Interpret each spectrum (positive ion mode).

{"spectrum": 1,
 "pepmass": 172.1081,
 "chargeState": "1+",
 "peaks": [[61.040, 26], [70.065, 40, "C4H8N+"], [72.081, 33, "C4H10N+"], [85.076, 28, "C4H9N2+ loss of C3H5NO2"], [86.097, 80, "C5H12N+ loss of C2H2N2O2"], [89.071, 42, "C3H9N2O+ loss of C4H5NO"], [90.055, 69, "C3H8NO2+ loss of C4H6N2"], [98.024, 54, "C4H4NO2+ loss of C3H10N2"], [109.076, 25, "C6H9N2+ loss of CH5NO2"], [111.092, 26, "C6H11N2+ loss of CH3NO2"], [116.071, 100, "C5H10NO2+ loss of C2H4N2"], [130.086, 26, "C6H12NO2+ loss of CH2N2"], [155.082, 36, "C7H11N2O2+ loss of NH3"], [172.108, 27, "C7H14N3O2+ (precursor)"]]}
Interpretation: C7H14N3O2+; most likely C7H13N3O2 as [M+H]+. No structure assigned. Elutes at 0.1 min.

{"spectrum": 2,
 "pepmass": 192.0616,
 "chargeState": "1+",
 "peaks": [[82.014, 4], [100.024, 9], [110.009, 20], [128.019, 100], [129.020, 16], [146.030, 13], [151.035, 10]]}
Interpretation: Unassigned. Elutes at 0.2 min.

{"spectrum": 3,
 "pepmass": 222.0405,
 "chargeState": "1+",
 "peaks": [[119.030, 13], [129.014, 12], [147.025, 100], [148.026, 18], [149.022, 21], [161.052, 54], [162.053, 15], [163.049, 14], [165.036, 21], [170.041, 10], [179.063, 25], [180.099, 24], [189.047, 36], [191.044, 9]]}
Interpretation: No confident match or formula. Elutes at 0.3 min.

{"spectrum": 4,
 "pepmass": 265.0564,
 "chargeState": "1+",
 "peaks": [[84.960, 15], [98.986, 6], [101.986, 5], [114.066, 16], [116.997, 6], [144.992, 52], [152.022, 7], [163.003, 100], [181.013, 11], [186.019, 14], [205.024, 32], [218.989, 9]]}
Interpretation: Unassigned. Elutes at 0.3 min.

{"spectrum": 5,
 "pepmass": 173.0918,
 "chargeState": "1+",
 "peaks": [[70.065, 18, "C4H8N+"], [71.061, 12, "C3H7N2+"], [86.097, 100, "C5H12N+ loss of C2HNO3"], [87.044, 16, "C4H7O2+ loss of C3H6N2O"], [90.055, 12, "C3H8NO2+ loss of C4H5NO"], [104.071, 11, "C4H10NO2+ loss of C3H3NO"], [114.055, 56, "C5H8NO2+ loss of C2H5NO"], [114.066, 48], [114.091, 27, "C6H12NO+ loss of CHNO2"], [115.050, 9, "C4H7N2O2+ loss of C3H6O"], [116.071, 50, "C5H10NO2+ loss of C2H3NO"], [131.090, 8], [132.102, 36], [173.092, 14, "C7H13N2O3+ (precursor)"]]}
Interpretation: Ion formula C7H13N2O3+; adduct and structure open. May be an in-source fragment. Elutes at 0.3 min.

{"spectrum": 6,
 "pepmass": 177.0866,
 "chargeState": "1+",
 "peaks": [[70.065, 14, "C4H8N+"], [71.049, 10, "C4H7O+"], [85.029, 5, "C4H5O2+ loss of C2H8N2O2"], [88.076, 6, "C4H10NO+ loss of C2H3NO3"], [98.060, 32, "C5H8NO+ loss of CH5NO3"], [100.076, 5, "C5H10NO+ loss of CH3NO3"], [116.071, 100, "C5H10NO2+ loss of CH3NO2"], [117.074, 8], [118.086, 11, "C5H12NO2+ loss of CHNO2"], [130.086, 14], [134.081, 5, "C5H12NO3+ loss of HNCO"], [140.070, 13], [158.081, 9]]}
Interpretation: C6H13N2O4+; most likely C6H12N2O4 as [M+H]+. No structure assigned. Class: Carboxylic acids and derivatives. Elutes at 0.4 min.

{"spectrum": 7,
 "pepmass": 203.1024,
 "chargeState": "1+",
 "peaks": [[70.065, 21, "C4H8N+"], [71.049, 9, "C4H7O+"], [71.061, 16, "C3H7N2+"], [84.044, 13, "C4H6NO+"], [98.060, 100, "C5H8NO+"], [115.087, 28, "C5H11N2O+ loss of C3H4O3"], [130.050, 45, "C5H8NO3+ loss of C3H7NO"], [138.055, 13, "C7H8NO2+ loss of CH7NO2"], [143.081, 32, "C6H11N2O2+ loss of C2H4O2"], [144.065, 30, "C6H10NO3+ loss of C2H5NO"], [157.097, 23, "C7H13N2O2+ loss of CH2O2"], [158.129, 15], [161.092, 30, "C6H13N2O3+ loss of C2H2O"], [185.092, 11, "C8H13N2O3+ loss of H2O"]]}
Interpretation: C8H15N2O4+; most likely C8H14N2O4 as [M+H]+. No structure assigned. Class: Carboxylic acids and derivatives. Elutes at 0.4 min.

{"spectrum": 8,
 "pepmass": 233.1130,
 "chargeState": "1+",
 "peaks": [[62.060, 31, "C2H8NO+"], [84.045, 8, "C4H6NO+"], [127.087, 6, "C6H11N2O+"], [128.071, 100, "C6H10NO2+"], [129.074, 6], [130.050, 51, "C5H8NO3+"], [146.027, 7], [172.060, 8, "C7H10NO4+ loss of C2H7NO"], [173.092, 23, "C7H13N2O3+ loss of C2H4O2"], [174.076, 8, "C7H12NO4+ loss of C2H5NO"], [191.103, 13, "C7H15N2O4+ loss of C2H2O"], [197.092, 14, "C9H13N2O3+ loss of 2 H2O"], [215.103, 19, "C9H15N2O4+ loss of H2O"], [233.113, 9, "C9H17N2O5+ (precursor)"]]}
Interpretation: C9H17N2O5+; most likely C9H16N2O5 as [M+H]+. No structure assigned. Class: Carboxylic acids and derivatives. Elutes at 0.4 min.
Ranked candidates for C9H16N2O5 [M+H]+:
  2-acetamido-5-(2-hydroxyethylamino)-5-oxopentanoic acid, CC(=O)NC(CCC(=O)NCCO)C(=O)O (in silico) (0.19)
  not listed (0.81)

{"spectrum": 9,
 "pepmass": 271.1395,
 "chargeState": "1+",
 "peaks": [[70.065, 13, "C4H8N+"], [114.066, 9, "C4H8N3O+"], [116.071, 11, "C5H10NO2+"], [139.050, 55, "C6H7N2O2+"], [140.035, 4, "C6H6NO3+"], [140.053, 5], [158.081, 5, "C7H12NO3+"], [166.097, 49, "C8H12N3O+"], [167.101, 5], [184.108, 4, "C8H14N3O2+ loss of C3H5NO2"], [211.119, 4, "C9H15N4O2+ loss of C2H4O2"], [229.129, 26, "C9H17N4O3+ loss of C2H2O"], [253.129, 10, "C11H17N4O3+ loss of H2O"], [271.140, 100, "C11H19N4O4+ (precursor)"]]}
Interpretation: C11H19N4O4+; most likely C11H18N4O4 as [M+H]+. No structure assigned. Class: Carboxylic acids and derivatives. Elutes at 0.4 min.
Ranked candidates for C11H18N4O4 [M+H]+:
  CC(=O)NC(CCCN=C1NC(=O)C(C)N1)C(=O)O (in silico) (0.17)
  not listed (0.83)

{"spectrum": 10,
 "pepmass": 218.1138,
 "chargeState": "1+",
 "peaks": [[70.065, 58, "C4H8N+"], [112.076, 100, "C6H10NO+"], [113.071, 9, "C5H9N2O+"], [113.079, 9], [114.055, 21, "C5H8NO2+"], [115.087, 20, "C5H11N2O+"], [129.102, 6, "C6H13N2O+ loss of C2H3NO3"], [157.097, 19, "C7H13N2O2+ loss of CH3NO2"], [158.081, 5, "C7H12NO3+ loss of CH4N2O"], [159.076, 28, "C6H11N2O3+ loss of C2H5NO"], [175.108, 18, "C7H15N2O3+ loss of HNCO"], [199.107, 6], [201.087, 14, "C8H13N2O4+ loss of NH3"], [218.114, 11, "C8H16N3O4+ (precursor)"]]}
Interpretation: Ion formula C8H16N3O4+; adduct and structure open. Class: Carboxylic acids and derivatives. Elutes at 0.4 min.

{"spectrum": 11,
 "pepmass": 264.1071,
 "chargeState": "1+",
 "peaks": [[84.045, 21, "C4H6NO+"], [98.060, 11, "C5H8NO+"], [108.044, 15, "C6H6NO+"], [122.027, 39], [126.055, 97, "C6H8NO2+"], [138.055, 100, "C7H8NO2+"], [139.058, 9], [144.066, 16, "C6H10NO3+"], [163.003, 10], [168.065, 60, "C8H10NO3+ loss of C2H8O4"], [186.076, 19, "C8H12NO4+ loss of C2H6O3"], [195.025, 11], [223.022, 11], [246.097, 11, "C10H16NO6+ loss of H2O"]]}
Interpretation: C10H18NO7+; most likely C10H17NO7 as [M+H]+. No structure assigned. Class: Organooxygen compounds. Elutes at 0.4 min.
Ranked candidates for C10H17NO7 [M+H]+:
  CC(=O)NC1C(O)OC(COC(C)=O)C(O)C1O (0.28)
  CC(=O)N(C(C)=O)C1C(O)OC(CO)C(O)C1O (0.09)
  not listed (0.63)

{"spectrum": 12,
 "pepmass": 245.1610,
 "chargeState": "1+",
 "peaks": [[70.065, 10, "C4H8N+"], [71.061, 8, "C3H7N2+"], [86.097, 7, "C5H12N+"], [114.091, 5, "C6H12NO+"], [115.087, 19, "C5H11N2O+"], [116.071, 9, "C5H10NO2+"], [132.065, 12, "C5H10NO3+"], [157.097, 18, "C7H13N2O2+ loss of C3H8N2O"], [158.081, 29, "C7H12NO3+ loss of C3H9N3"], [172.108, 5, "C7H14N3O2+ loss of C3H7NO"], [175.108, 16, "C7H15N2O3+ loss of C3H6N2"], [203.150, 7, "C8H19N4O2+ loss of C2H2O"], [214.118, 11, "C9H16N3O3+ loss of CH5N"], [245.161, 100, "C10H21N4O3+ (precursor)"]]}
Interpretation: C10H21N4O3+; most likely C10H20N4O3 as [M+H]+. No structure assigned. Class: Carboxylic acids and derivatives. Elutes at 0.4 min.
Ranked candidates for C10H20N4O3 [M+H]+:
  CN=C(NC)NCCCC(NC(C)=O)C(=O)O (in silico) (0.23)
  not listed (0.77)

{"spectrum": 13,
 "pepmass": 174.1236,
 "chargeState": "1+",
 "peaks": [[57.045, 10, "C2H5N2+"], [71.061, 12, "C3H7N2+"], [86.060, 3, "C4H8NO+ loss of C3H8N2O"], [86.097, 44, "C5H12N+ loss of C2H4N2O2"], [87.044, 16, "C4H7O2+ loss of C3H9N3"], [87.100, 3], [104.071, 11, "C4H10NO2+ loss of C3H6N2"], [114.055, 2, "C5H8NO2+ loss of C2H8N2"], [114.066, 4, "C4H8N3O+ loss of C3H8O"], [114.091, 3, "C6H12NO+ loss of CH4N2O"], [125.071, 2, "C6H9N2O+ loss of CH7NO"], [132.102, 16, "C6H14NO2+ loss of CH2N2"], [143.081, 5, "C6H11N2O2+ loss of CH5N"], [174.124, 100, "C7H16N3O2+ (precursor)"]]}
Interpretation: C7H16N3O2+; most likely C7H15N3O2 as [M+H]+. No structure assigned. Class: Carboxylic acids and derivatives. Elutes at 0.4 min.
Ranked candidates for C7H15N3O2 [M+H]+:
  N-amidino-leucine, CC(C)CC(NC(=N)N)C(=O)O (0.15)
  N-amidino-isoleucine, CCC(C)C(NC(=N)N)C(=O)O (0.06)
  CN=C(NC)NCCCC(=O)O (in silico) (0.05)
  CC(C)C(C(=O)O)N(C)C(=N)N (in silico) (0.04)
  not listed (0.70)

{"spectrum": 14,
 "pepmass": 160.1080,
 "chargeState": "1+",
 "peaks": [[59.050, 6, "C3H7O+"], [100.076, 100, "C5H10NO+ loss of CH4N2O"], [101.060, 59, "C5H9O2+ loss of CH5N3"], [118.086, 6, "C5H12NO2+ loss of CH2N2"], [160.108, 42, "C6H14N3O2+ (precursor)"]]}
Interpretation: C6H14N3O2+; most likely C6H13N3O2 as [M+H]+. No structure assigned. Elutes at 0.4 min.
Ranked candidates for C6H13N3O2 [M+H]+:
  delta-guanidinovaleric acid, N=C(N)NCCCCC(=O)O (0.50)
  not listed (0.50)

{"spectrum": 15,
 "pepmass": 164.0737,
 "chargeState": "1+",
 "peaks": [[61.011, 15, "C2H5S+"], [61.040, 6], [87.044, 17, "C4H7O2+ loss of C2H7NS"], [100.076, 53, "C5H10NO+ loss of CH4OS"], [104.071, 10, "C4H10NO2+ loss of C2H4S"], [119.016, 48, "C4H7O2S+ loss of C2H7N"], [147.047, 100, "C6H11O2S+ loss of NH3"], [148.051, 8]]}
Interpretation: Ion formula C6H14NO2S+; adduct and structure open. Class: Carboxylic acids and derivatives. Elutes at 0.4 min.

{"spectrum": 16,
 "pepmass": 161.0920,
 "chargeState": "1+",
 "peaks": [[61.040, 16], [98.024, 5, "C4H4NO2+ loss of C2H9NO"], [100.076, 100, "C5H10NO+ loss of CH3NO2"], [101.060, 16, "C5H9O2+ loss of CH4N2O"], [101.079, 7]]}
Interpretation: Ion formula C6H13N2O3+; adduct and structure open. Elutes at 0.4 min.

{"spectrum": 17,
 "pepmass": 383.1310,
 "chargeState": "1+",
 "peaks": [[136.062, 24, "C5H6N5+"], [205.083, 4, "C8H9N6O+"], [234.062, 24, "C9H8N5O3+"], [251.088, 100, "C9H11N6O3+"], [252.091, 13], [383.132, 8, "C14H19N6O7+ (precursor)"]]}
Interpretation: C14H19N6O7+; most likely C14H18N6O7 as [M+H]+. No structure assigned. Class: Purine nucleosides. Elutes at 0.4 min.
Ranked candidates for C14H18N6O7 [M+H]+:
  NC(=O)CC(Nc1ncnc2c1ncn2C1OC(CO)C(O)C1O)C(=O)O (in silico) (0.20)
  NC(CC(=O)O)C(=O)Nc1ncnc2c1ncn2C1OC(CO)C(O)C1O (0.05)
  not listed (0.75)

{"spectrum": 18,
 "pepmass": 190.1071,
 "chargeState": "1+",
 "peaks": [[60.045, 22, "C2H6NO+"], [62.060, 5, "C2H8NO+"], [74.024, 14, "C2H4NO2+"], [84.081, 10, "C5H10N+"], [113.060, 6, "C6H9O2+ loss of C2H7NO2"], [126.091, 13, "C7H12NO+ loss of CH2O2 + H2O"], [130.086, 33, "C6H12NO2+ loss of C2H4O2"], [144.102, 24, "C7H14NO2+ loss of CH2O2"], [144.138, 6], [154.086, 66, "C8H12NO2+ loss of 2 H2O"], [155.090, 7], [172.097, 100, "C8H14NO3+ loss of H2O"], [173.100, 11], [190.108, 6, "C8H16NO4+ (precursor)"]]}
Interpretation: Ion formula C8H16NO4+; adduct and structure open. Elutes at 0.5 min.

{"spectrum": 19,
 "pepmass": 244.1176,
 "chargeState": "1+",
 "peaks": [[86.097, 34, "C5H12N+"], [97.028, 8, "C5H5O2+"], [100.076, 28, "C5H10NO+"], [112.076, 21, "C6H10NO+"], [132.065, 63, "C5H10NO3+"], [132.969, 9], [160.964, 13], [178.975, 11], [181.097, 26], [196.097, 11, "C10H14NO3+ loss of CH4O2"], [208.097, 55, "C11H14NO3+ loss of 2 H2O"], [209.100, 7], [226.108, 26, "C11H16NO4+ loss of H2O"], [244.118, 100, "C11H18NO5+ (precursor)"]]}
Interpretation: Ion formula C11H18NO5+; adduct and structure open. This ion alone may not settle the call. Elutes at 0.5 min.

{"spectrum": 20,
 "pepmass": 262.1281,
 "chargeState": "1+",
 "peaks": [[84.081, 7, "C5H10N+"], [97.028, 6, "C5H5O2+"], [100.076, 25, "C5H10NO+"], [112.076, 20, "C6H10NO+"], [140.071, 5, "C7H10NO2+"], [156.102, 11, "C8H14NO2+"], [196.097, 10, "C10H14NO3+ loss of CH6O3"], [208.097, 45, "C11H14NO3+ loss of 3 H2O"], [209.100, 6], [226.107, 24, "C11H16NO4+ loss of 2 H2O"], [244.118, 100, "C11H18NO5+ loss of H2O"], [245.121, 16]]}
Interpretation: C11H20NO6+; most likely C11H19NO6 as [M+H]+. No structure assigned. Class: Organooxygen compounds. Elutes at 0.5 min.
Ranked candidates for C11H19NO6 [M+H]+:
  O=C1CCCCN1CC1(O)OC(CO)C(O)C1O (in silico) (0.12)
  CC1CCC(=O)N1CC1(O)OCC(O)C(O)C1O (0.07)
  O=C1CCCCN1CC1(O)OCC(O)C(O)C1O (in silico) (0.05)
  O=C1CCCCN1C1OC(CO)C(O)C(O)C1O (0.05)
  not listed (0.71)

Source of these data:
Species: Rattus norvegicus
Instrument: Q Exactive
Preparation in this study: Thermo Q Exactive, C18 reversed-phase UHPLC, positive polarity LC-MS/MS, 5 uL injection.
This injection: method: C18 RP-UHPLC, Q Exactive, positive mode; material: urine
